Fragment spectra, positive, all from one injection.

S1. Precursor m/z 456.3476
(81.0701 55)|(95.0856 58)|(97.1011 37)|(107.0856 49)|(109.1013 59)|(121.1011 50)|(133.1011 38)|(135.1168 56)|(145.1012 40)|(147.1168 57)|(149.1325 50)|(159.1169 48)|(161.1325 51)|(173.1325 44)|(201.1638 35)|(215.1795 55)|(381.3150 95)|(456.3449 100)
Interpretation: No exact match. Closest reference: glycodeoxycholic acid, CC(CCC(=O)NCC(=O)O)C1CCC2C3CCC4CC(O)CCC4(C)C3CC(O)C12C ([M+H-2H2O]+ 414.3003), shifted by +42.0470 (+C3H6). That gives C29H46NO3+. Treat the relationship as a lead only. RT = 366 s

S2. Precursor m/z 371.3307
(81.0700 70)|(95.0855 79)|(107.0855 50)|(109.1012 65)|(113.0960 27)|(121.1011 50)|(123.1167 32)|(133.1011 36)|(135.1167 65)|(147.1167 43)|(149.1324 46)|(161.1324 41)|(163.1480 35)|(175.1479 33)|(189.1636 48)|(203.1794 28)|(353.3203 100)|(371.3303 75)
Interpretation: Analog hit: 24(S)-hydroxycholesterol | CC(C)C(O)CCC(C)C1CCC2C3CC=C4CC(O)CCC4(C)C3CCC12C | [M+H-H2O]+ | delta -14.0157 | -CH2. Ion formula C26H43O+. RT = 361 s

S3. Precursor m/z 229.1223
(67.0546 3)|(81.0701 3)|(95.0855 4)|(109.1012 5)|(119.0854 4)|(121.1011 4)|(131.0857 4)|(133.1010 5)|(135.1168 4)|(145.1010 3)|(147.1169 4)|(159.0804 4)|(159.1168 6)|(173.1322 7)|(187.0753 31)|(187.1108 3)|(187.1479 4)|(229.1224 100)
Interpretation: Ion formula C15H17O2+; adduct and structure open. RT = 362 s

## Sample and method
Source given for the study: environmental samples
Instrument: Q Exactive
Method: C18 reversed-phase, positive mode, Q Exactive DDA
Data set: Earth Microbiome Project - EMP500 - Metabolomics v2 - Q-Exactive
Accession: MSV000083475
